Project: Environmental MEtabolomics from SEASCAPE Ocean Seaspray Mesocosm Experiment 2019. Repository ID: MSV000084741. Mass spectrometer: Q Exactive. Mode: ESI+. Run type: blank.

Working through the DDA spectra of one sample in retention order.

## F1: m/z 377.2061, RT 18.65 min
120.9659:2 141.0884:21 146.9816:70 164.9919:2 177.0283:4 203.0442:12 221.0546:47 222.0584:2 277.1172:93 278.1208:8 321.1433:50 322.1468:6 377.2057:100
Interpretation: Ion C16H35NaO6P+, likely [M+Na]+ of C16H35O6P; structure open.
Fragment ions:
  141.0884 = C6H14NaO2+
  146.9816 = C2H5NaO4P+
  177.0283 = C4H11NaO4P+
  203.0442 = C6H13NaO4P+ loss of C10H22O2
  221.0546 = C6H15NaO5P+ loss of C10H20O
  277.1172 = C10H23NaO5P+ loss of C6H12O
  321.1433 = C12H27NaO6P+ loss of C4H8
  377.2057 = precursor
Possible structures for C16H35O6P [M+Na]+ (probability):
  CCCCOCCOP(=O)(OCCCC)OCCOCCCC (in silico) 0.22
  not listed 0.78

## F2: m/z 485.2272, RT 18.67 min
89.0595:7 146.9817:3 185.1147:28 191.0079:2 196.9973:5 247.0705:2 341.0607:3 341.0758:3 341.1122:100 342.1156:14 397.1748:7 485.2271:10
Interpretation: Ion C22H39NaO8P+, likely [M+Na]+ of C22H39O8P; structure open.
Fragment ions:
  89.0595 = C4H9O2+
  185.1147 = C8H18NaO3+
  196.9973 = C6H7NaO4P+
  341.1122 = C14H23NaO6P+ loss of C8H16O2
  397.1748 = C18H31NaO6P+ loss of C4H8O2
  485.2271 = precursor
Possible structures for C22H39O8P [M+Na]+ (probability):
  CCCCOCCOCCOP(=O)(OCCOCCOCCCC)Oc1ccccc1 (in silico) 0.21
  not listed 0.79

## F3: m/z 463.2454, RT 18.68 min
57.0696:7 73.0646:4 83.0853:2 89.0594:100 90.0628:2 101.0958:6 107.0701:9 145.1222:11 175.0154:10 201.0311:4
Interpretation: The ion is C22H40O8P+.
Fragment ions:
  57.0696 = C4H9+
  89.0594 = C4H9O2+
  101.0958 = C6H13O+
  107.0701 = C4H11O3+
  145.1222 = C8H17O2+
  175.0154 = C6H8O4P+
  201.0311 = C8H10O4P+

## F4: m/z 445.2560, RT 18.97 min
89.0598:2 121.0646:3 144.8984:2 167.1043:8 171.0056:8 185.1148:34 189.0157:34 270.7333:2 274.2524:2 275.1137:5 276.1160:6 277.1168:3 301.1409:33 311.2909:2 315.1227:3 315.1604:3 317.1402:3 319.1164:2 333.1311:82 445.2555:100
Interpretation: Ion C24H38NaO6+, likely [M+Na]+ of C24H38O6; structure open.
Fragment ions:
  167.1043 = C8H16NaO2+
  185.1148 = C8H18NaO3+
  189.0157 = C8H6NaO4+
  301.1409 = C16H22NaO4+ loss of C8H16O2
  333.1311 = C16H22NaO6+ loss of C8H16
  445.2555 = precursor

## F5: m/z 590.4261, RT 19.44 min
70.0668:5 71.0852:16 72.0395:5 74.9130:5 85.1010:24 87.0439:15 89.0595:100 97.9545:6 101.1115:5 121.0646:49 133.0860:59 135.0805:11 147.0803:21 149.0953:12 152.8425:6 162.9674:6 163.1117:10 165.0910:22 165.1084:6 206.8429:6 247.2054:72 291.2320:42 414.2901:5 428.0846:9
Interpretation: The ion is C31H60NO9+.
Fragment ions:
  71.0852 = C5H11+
  85.1010 = C6H13+
  87.0439 = C4H7O2+
  121.0646 = C8H9O+
  135.0805 = C9H11O+
  147.0803 = C10H11O+
  149.0953 = C10H13O+
  163.1117 = C11H15O+
  165.0910 = C10H13O2+
  247.2054 = C17H27O+
  291.2320 = C19H31O2+

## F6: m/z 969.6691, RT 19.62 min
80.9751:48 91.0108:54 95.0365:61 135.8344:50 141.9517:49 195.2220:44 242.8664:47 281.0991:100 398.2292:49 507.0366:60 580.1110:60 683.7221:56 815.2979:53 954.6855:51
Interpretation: Unknown.

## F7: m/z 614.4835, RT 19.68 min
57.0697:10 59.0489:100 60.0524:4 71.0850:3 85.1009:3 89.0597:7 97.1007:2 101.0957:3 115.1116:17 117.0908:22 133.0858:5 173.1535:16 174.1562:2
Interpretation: Ion C31H68NO10+, likely [M+NH4]+ of C31H64O10; structure open.
Fragment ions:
  57.0697 = C4H9+
  59.0489 = C3H7O+
  89.0597 = C4H9O2+
  115.1116 = C7H15O+
  117.0908 = C6H13O2+
  133.0858 = C6H13O3+
  173.1535 = C10H21O2+
Possible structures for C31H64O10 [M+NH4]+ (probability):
  CCCCOCC(C)OCC(C)OCC(C)OCC(C)OCC(C)OCC(C)OCC(C)OCC(C)OCC(C)O 0.46
  CCCCOC(C)COC(C)COC(C)COC(C)COC(C)COC(C)COC(C)COC(C)COC(C)CO 0.09
  not listed 0.45

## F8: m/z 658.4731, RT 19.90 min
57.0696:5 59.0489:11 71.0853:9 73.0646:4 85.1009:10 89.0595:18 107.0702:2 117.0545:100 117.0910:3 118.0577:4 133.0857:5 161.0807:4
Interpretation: Ion C32H68NO12+, likely [M+NH4]+ of C32H64O12; structure open. Likely class: Carboxylic acids and derivatives.
Fragment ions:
  57.0696 = C4H9+
  59.0489 = C3H7O+
  71.0853 = C5H11+
  85.1009 = C6H13+
  89.0595 = C4H9O2+
  117.0545 = C5H9O3+
  133.0857 = C6H13O3+
  161.0807 = C7H13O4+
Possible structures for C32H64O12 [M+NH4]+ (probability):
  CCCCCCCCCCCOCCOCCOCCOCCOCCOCCOCCOCCOCCOCC(=O)OC (in silico) 0.21
  not listed 0.79

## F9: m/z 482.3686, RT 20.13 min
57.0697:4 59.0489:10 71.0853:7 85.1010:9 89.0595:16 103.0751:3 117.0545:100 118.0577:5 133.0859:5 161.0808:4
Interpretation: Ion C24H52NO8+, likely [M+NH4]+ of C24H48O8; structure open. Likely class: Carboxylic acids and derivatives.
Fragment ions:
  57.0697 = C4H9+
  59.0489 = C3H7O+
  71.0853 = C5H11+
  85.1010 = C6H13+
  89.0595 = C4H9O2+
  117.0545 = C5H9O3+
  133.0859 = C6H13O3+
Possible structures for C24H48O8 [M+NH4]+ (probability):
  CCCCCCCCCCCOCCOCCOCCOCCOCCOCC(=O)OC (in silico) 0.17
  not listed 0.83

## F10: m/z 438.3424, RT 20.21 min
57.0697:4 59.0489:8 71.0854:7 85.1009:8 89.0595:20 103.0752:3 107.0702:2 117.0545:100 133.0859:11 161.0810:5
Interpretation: Ion C22H48NO7+, likely [M+NH4]+ of C22H44O7; structure open.
Fragment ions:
  59.0489 = C3H7O+
  71.0854 = C5H11+
  85.1009 = C6H13+
  89.0595 = C4H9O2+
  117.0545 = C5H9O3+
  133.0859 = C6H13O3+
  161.0810 = C7H13O4+
Possible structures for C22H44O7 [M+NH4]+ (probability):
  CCCCCCCCCCCOCCOCCOCCOCCOCC(=O)OC (in silico) 0.17
  not listed 0.83

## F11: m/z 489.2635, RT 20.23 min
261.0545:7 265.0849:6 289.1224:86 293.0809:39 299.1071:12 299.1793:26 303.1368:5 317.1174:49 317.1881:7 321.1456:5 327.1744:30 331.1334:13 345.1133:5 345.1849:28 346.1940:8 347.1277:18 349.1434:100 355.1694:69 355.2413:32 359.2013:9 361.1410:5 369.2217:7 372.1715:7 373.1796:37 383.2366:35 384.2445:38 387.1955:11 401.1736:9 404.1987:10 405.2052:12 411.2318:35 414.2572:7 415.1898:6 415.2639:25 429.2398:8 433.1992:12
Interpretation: The ion is best explained as C31H37O5+.
Fragment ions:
  261.0545 = C17H9O3+
  265.0849 = C17H13O3+
  289.1224 = C20H17O2+
  293.0809 = C18H13O4+ loss of C13H24O
  299.1071 = C21H15O2+ loss of C10H22O3
  299.1793 = C23H23+ loss of C8H14O5
  303.1368 = C21H19O2+ loss of C10H18O3
  317.1174 = C21H17O3+ loss of C10H20O2
  327.1744 = C24H23O+ loss of C7H14O4
  331.1334 = C22H19O3+ loss of C9H18O2
  345.1849 = C24H25O2+ loss of C7H12O3
  347.1277 = C22H19O4+ loss of C9H18O
  349.1434 = C22H21O4+ loss of C9H16O
  355.1694 = C25H23O2+ loss of C6H14O3
  355.2413 = C27H31+ loss of C4H6O5
  359.2013 = C25H27O2+ loss of C6H10O3
  369.2217 = C27H29O+ loss of C4H8O4
  373.1796 = C25H25O3+ loss of C6H12O2
  383.2366 = C28H31O+ loss of C3H6O4
  384.2445 = C28H32O+•
  387.1955 = C26H27O3+ loss of C5H10O2
  401.1736 = C26H25O4+ loss of C5H12O
  405.2052 = C26H29O4+ loss of C5H8O
  411.2318 = C29H31O2+ loss of C2H6O3
  415.1898 = C27H27O4+ loss of C4H10O
  415.2639 = C29H35O2+ loss of C2H2O3
  433.1992 = C27H29O5+ loss of C4H8

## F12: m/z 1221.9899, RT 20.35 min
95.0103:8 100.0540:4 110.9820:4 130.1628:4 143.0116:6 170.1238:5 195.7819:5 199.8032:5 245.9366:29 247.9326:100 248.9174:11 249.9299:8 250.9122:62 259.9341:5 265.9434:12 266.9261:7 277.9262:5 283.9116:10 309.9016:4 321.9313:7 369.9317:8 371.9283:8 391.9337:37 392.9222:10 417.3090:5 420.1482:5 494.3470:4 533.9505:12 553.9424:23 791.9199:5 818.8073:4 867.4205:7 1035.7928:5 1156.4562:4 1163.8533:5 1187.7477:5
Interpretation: No annotation.

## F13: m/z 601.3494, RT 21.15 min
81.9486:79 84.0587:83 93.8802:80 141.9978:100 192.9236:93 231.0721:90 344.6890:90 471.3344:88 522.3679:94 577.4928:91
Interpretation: Unknown.

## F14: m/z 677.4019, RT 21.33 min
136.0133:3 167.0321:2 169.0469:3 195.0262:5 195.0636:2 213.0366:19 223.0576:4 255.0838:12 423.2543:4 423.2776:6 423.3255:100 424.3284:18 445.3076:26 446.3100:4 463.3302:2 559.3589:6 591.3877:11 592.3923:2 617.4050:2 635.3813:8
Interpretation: No annotation.

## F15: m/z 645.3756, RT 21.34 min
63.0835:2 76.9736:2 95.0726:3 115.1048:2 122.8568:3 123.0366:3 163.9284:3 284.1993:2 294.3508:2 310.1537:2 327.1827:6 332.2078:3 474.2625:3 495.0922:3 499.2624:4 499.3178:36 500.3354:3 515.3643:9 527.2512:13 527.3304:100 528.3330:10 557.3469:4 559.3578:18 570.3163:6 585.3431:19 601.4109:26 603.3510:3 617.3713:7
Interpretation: Unassigned.

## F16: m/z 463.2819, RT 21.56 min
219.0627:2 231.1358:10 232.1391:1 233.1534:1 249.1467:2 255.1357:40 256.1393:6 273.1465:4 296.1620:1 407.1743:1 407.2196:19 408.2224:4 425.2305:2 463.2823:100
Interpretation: Ion C28H40NaO4+, likely [M+Na]+ of C28H40O4; structure open.
Fragment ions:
  219.0627 = C10H12NaO4+
  231.1358 = C13H20NaO2+
  249.1467 = C13H22NaO3+
  255.1357 = C15H20NaO2+
  273.1465 = C15H22NaO3+ loss of C13H18O
  407.2196 = C24H32NaO4+ loss of C4H8
  463.2823 = precursor
Possible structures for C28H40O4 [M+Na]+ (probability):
  CCCCCC=CC(C)=CC=CC(=O)OC1CCC2C(O)c3occ(C)c3CC2(C)C1C 0.06
  CCCCCC=CC(C)=CC=CC(=O)OC1CCC2C(=O)C(=O)C(=C(C)C)CC2(C)C1C (in silico) 0.06
  not listed 0.88
